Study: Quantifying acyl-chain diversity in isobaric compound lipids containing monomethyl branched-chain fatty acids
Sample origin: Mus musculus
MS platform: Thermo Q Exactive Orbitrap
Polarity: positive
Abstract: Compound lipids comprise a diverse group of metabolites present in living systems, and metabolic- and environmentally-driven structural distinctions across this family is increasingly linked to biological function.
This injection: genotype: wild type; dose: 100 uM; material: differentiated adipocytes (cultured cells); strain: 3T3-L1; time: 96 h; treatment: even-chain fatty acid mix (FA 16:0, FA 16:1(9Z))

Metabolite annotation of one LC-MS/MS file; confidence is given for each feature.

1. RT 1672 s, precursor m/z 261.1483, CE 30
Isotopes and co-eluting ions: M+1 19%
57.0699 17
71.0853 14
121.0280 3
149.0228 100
Composition C16H21O3+; not identified further.
Annotated peaks: 57.0699 C4H9+; 71.0853 C5H11+; 149.0228 C8H5O3+

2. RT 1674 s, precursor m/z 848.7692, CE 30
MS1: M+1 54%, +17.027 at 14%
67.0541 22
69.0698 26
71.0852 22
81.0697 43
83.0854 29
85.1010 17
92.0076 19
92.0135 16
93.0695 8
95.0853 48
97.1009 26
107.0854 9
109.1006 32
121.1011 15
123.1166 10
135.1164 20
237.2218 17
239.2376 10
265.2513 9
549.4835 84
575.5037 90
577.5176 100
[M+NH4]+ of TG 50:2, C53H98O6 (rule-based lipid annotation).
Annotated peaks: 67.0541 C5H7+; 69.0698 C5H9+; 71.0852 C5H11+; 81.0697 C6H9+; 83.0854 C6H11+; 85.1010 C6H13+; 93.0695 C7H9+; 95.0853 C7H11+; 97.1009 C7H13+; 107.0854 C8H11+; 109.1006 C8H13+; 121.1011 C9H13+; 123.1166 C9H15+; 135.1164 C10H15+; 265.2513 C18H33O+; 575.5037 C37H67O4+; 577.5176 C37H69O4+

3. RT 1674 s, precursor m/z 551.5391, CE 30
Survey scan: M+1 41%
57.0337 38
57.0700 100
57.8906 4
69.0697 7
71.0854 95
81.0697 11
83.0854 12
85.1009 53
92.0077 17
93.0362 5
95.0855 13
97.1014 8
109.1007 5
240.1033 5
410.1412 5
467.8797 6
C36H71O3+ fits the precursor and fragments; [M+H]+ of C36H70O3. Structure not assigned.
Annotated peaks: 57.0337 C3H5O+; 57.0700 C4H9+; 69.0697 C5H9+; 71.0854 C5H11+; 81.0697 C6H9+; 83.0854 C6H11+; 85.1009 C6H13+; 95.0855 C7H11+; 97.1014 C7H13+; 109.1007 C8H13+

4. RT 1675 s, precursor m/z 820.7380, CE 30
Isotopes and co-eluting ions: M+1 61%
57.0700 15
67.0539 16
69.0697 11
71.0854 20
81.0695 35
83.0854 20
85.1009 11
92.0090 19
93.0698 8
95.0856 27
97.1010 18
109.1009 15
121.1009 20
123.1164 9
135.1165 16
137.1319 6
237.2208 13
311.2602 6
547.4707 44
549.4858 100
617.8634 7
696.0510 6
Level 3: TG 48:2 | C51H94O6 | [M+NH4]+. Only the total of carbons and double bonds is known.
Annotated peaks: 57.0700 C4H9+; 67.0539 C5H7+; 69.0697 C5H9+; 71.0854 C5H11+; 81.0695 C6H9+; 83.0854 C6H11+; 85.1009 C6H13+; 93.0698 C7H9+; 95.0856 C7H11+; 97.1010 C7H13+; 109.1009 C8H13+; 121.1009 C9H13+; 123.1164 C9H15+; 135.1165 C10H15+; 137.1319 C10H17+; 237.2208 C16H29O+; 547.4707 C35H63O4+; 549.4858 C35H65O4+

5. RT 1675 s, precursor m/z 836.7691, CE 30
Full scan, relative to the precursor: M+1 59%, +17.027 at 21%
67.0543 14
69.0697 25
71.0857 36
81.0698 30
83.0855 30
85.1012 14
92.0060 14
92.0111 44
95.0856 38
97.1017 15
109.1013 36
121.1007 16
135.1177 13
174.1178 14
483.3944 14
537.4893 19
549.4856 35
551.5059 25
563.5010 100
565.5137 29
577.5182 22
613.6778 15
Level 3: TG 49:1 | C52H98O6 | [M+NH4]+.
Annotated peaks: 67.0543 C5H7+; 69.0697 C5H9+; 71.0857 C5H11+; 81.0698 C6H9+; 83.0855 C6H11+; 85.1012 C6H13+; 95.0856 C7H11+; 97.1017 C7H13+; 109.1013 C8H13+; 121.1007 C9H13+; 549.4856 C35H65O4+; 563.5010 C36H67O4+; 577.5182 C37H69O4+

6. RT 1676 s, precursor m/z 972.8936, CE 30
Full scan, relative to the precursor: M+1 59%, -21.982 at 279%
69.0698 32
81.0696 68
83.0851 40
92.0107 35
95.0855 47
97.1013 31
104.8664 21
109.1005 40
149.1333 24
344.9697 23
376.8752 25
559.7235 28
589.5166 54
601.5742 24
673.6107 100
Likely formula C62H114O6 ([M+NH4]+, ion C62H118NO6+).
Annotated peaks: 69.0698 C5H9+; 81.0696 C6H9+; 83.0851 C6H11+; 95.0855 C7H11+; 97.1013 C7H13+; 109.1005 C8H13+; 589.5166 C38H69O4+; 601.5742 C37H77O5+; 673.6107 C44H81O4+

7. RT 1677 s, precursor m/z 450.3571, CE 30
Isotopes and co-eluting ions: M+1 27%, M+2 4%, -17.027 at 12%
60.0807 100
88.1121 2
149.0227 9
Composition C27H48NO4+; not identified further.
Annotated peaks: 60.0807 C3H10N+; 149.0227 C8H5O3+

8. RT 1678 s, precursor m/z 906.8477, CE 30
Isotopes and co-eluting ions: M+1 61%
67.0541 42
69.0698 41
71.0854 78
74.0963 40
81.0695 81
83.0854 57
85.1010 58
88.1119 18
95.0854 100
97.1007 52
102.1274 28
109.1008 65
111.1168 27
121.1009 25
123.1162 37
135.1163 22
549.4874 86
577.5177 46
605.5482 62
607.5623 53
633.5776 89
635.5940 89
Composition C57H112NO6+; not identified further.
Annotated peaks: 67.0541 C5H7+; 69.0698 C5H9+; 71.0854 C5H11+; 81.0695 C6H9+; 83.0854 C6H11+; 85.1010 C6H13+; 95.0854 C7H11+; 97.1007 C7H13+; 109.1008 C8H13+; 111.1168 C8H15+; 121.1009 C9H13+; 123.1162 C9H15+; 135.1163 C10H15+; 549.4874 C35H65O4+; 577.5177 C37H69O4+; 605.5482 C39H73O4+; 607.5623 C39H75O4+; 633.5776 C41H77O4+; 635.5940 C41H79O4+

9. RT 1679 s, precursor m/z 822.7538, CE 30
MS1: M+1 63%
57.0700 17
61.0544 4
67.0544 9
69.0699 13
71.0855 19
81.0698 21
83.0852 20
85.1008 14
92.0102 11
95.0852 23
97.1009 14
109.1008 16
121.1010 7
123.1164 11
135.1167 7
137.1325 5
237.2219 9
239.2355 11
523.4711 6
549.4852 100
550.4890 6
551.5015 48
Lipid: TG 48:1 (C51H96O6, [M+NH4]+).
Annotated peaks: 57.0700 C4H9+; 67.0544 C5H7+; 69.0699 C5H9+; 71.0855 C5H11+; 81.0698 C6H9+; 83.0852 C6H11+; 85.1008 C6H13+; 95.0852 C7H11+; 97.1009 C7H13+; 109.1008 C8H13+; 121.1010 C9H13+; 123.1164 C9H15+; 135.1167 C10H15+; 137.1325 C10H17+; 239.2355 C16H31O+; 523.4711 C33H63O4+; 549.4852 C35H65O4+; 551.5015 C35H67O4+

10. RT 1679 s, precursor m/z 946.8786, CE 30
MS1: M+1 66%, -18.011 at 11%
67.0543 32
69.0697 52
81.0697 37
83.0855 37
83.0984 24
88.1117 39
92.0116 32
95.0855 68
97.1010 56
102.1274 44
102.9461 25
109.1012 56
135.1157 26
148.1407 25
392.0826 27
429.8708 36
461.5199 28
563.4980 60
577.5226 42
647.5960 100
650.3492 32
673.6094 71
Composition C60H116NO6+; not identified further. Likely class: Glycerolipids.
Annotated peaks: 67.0543 C5H7+; 69.0697 C5H9+; 81.0697 C6H9+; 83.0855 C6H11+; 95.0855 C7H11+; 97.1010 C7H13+; 109.1012 C8H13+; 135.1157 C10H15+; 647.5960 C42H79O4+; 673.6094 C44H81O4+

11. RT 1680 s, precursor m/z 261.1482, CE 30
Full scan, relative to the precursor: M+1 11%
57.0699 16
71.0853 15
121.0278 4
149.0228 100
Composition C16H21O3+; not identified further.
Annotated peaks: 57.0699 C4H9+; 71.0853 C5H11+; 149.0228 C8H5O3+

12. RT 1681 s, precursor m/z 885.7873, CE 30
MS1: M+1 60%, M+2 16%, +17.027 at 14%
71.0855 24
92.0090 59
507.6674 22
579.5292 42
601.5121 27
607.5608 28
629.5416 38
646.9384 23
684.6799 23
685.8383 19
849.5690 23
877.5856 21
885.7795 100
No annotation.

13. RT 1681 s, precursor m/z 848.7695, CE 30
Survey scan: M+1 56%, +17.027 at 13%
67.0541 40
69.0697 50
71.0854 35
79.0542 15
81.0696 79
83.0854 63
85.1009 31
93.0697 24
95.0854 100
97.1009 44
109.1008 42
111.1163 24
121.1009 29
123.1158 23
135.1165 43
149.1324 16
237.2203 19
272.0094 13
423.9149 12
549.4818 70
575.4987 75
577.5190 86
Likely formula C53H98O6 ([M+NH4]+, ion C53H102NO6+). Likely class: Glycerolipids.
Annotated peaks: 67.0541 C5H7+; 69.0697 C5H9+; 71.0854 C5H11+; 79.0542 C6H7+; 81.0696 C6H9+; 83.0854 C6H11+; 85.1009 C6H13+; 93.0697 C7H9+; 95.0854 C7H11+; 97.1009 C7H13+; 109.1008 C8H13+; 111.1163 C8H15+; 121.1009 C9H13+; 123.1158 C9H15+; 135.1165 C10H15+; 149.1324 C11H17+; 237.2203 C16H29O+; 577.5190 C37H69O4+

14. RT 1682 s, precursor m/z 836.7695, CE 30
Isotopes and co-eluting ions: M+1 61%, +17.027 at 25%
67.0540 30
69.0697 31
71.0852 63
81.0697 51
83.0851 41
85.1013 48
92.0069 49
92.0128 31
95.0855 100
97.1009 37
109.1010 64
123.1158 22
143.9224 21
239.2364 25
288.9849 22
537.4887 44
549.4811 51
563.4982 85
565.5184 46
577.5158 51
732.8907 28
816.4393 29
Composition C52H102NO6+; not identified further.
Annotated peaks: 67.0540 C5H7+; 69.0697 C5H9+; 71.0852 C5H11+; 81.0697 C6H9+; 83.0851 C6H11+; 85.1013 C6H13+; 95.0855 C7H11+; 97.1009 C7H13+; 109.1010 C8H13+; 123.1158 C9H15+; 239.2364 C16H31O+; 565.5184 C36H69O4+; 577.5158 C37H69O4+

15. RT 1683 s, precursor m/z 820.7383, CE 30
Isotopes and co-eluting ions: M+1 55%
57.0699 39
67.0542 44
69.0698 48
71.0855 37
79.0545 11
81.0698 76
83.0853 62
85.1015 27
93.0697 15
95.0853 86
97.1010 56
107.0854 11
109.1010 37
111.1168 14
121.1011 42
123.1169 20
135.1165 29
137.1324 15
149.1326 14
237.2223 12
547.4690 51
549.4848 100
Level 3: TG 48:2 | C51H94O6 | [M+NH4]+. Only the total of carbons and double bonds is known.
Annotated peaks: 57.0699 C4H9+; 67.0542 C5H7+; 69.0698 C5H9+; 71.0855 C5H11+; 79.0545 C6H7+; 81.0698 C6H9+; 83.0853 C6H11+; 85.1015 C6H13+; 93.0697 C7H9+; 95.0853 C7H11+; 97.1010 C7H13+; 107.0854 C8H11+; 109.1010 C8H13+; 111.1168 C8H15+; 121.1011 C9H13+; 123.1169 C9H15+; 135.1165 C10H15+; 137.1324 C10H17+; 149.1326 C11H17+; 547.4690 C35H63O4+; 549.4848 C35H65O4+

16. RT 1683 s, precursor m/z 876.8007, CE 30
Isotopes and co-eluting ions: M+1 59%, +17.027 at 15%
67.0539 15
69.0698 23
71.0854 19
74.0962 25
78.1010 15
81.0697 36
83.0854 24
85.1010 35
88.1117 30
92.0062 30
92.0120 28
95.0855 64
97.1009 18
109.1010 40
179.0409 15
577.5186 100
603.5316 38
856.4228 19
Composition C55H106NO6+; not identified further. Likely class: Glycerolipids.
Annotated peaks: 67.0539 C5H7+; 69.0698 C5H9+; 71.0854 C5H11+; 81.0697 C6H9+; 83.0854 C6H11+; 85.1010 C6H13+; 95.0855 C7H11+; 97.1009 C7H13+; 109.1010 C8H13+; 577.5186 C37H69O4+; 603.5316 C39H71O4+

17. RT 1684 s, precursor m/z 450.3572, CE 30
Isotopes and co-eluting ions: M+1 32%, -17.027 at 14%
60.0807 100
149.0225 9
Composition C27H48NO4+; not identified further.
Annotated peaks: 60.0807 C3H10N+; 149.0225 C8H5O3+

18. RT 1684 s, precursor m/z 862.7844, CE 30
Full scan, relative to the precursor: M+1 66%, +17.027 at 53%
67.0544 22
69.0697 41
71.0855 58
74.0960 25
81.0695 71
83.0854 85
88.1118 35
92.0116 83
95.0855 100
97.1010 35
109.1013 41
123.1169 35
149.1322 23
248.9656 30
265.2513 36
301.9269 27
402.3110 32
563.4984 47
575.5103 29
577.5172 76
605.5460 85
Composition C54H104NO6+; not identified further.
Annotated peaks: 67.0544 C5H7+; 69.0697 C5H9+; 71.0855 C5H11+; 81.0695 C6H9+; 83.0854 C6H11+; 95.0855 C7H11+; 97.1010 C7H13+; 109.1013 C8H13+; 123.1169 C9H15+; 149.1322 C11H17+; 265.2513 C18H33O+; 402.3110 C26H42O3+•; 577.5172 C37H69O4+

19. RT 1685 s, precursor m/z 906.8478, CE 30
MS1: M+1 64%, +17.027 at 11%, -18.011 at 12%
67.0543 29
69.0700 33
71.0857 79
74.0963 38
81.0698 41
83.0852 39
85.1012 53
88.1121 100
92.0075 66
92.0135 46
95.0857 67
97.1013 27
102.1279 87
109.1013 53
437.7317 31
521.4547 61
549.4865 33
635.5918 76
Composition C57H112NO6+; not identified further.
Annotated peaks: 67.0543 C5H7+; 69.0700 C5H9+; 71.0857 C5H11+; 81.0698 C6H9+; 83.0852 C6H11+; 85.1012 C6H13+; 95.0857 C7H11+; 97.1013 C7H13+; 109.1013 C8H13+; 521.4547 C33H61O4+; 549.4865 C35H65O4+

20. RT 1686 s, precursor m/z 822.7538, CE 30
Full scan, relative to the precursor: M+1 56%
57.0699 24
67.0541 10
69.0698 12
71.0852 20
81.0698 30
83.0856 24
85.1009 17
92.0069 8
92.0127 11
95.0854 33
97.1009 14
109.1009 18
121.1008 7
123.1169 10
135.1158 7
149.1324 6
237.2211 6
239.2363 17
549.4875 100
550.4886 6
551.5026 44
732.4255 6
Level 3: TG 48:1 | C51H96O6 | [M+NH4]+.
Annotated peaks: 57.0699 C4H9+; 67.0541 C5H7+; 69.0698 C5H9+; 71.0852 C5H11+; 81.0698 C6H9+; 83.0856 C6H11+; 85.1009 C6H13+; 95.0854 C7H11+; 97.1009 C7H13+; 109.1009 C8H13+; 121.1008 C9H13+; 123.1169 C9H15+; 135.1158 C10H15+; 149.1324 C11H17+; 237.2211 C16H29O+; 239.2363 C16H31O+; 549.4875 C35H65O4+; 551.5026 C35H67O4+
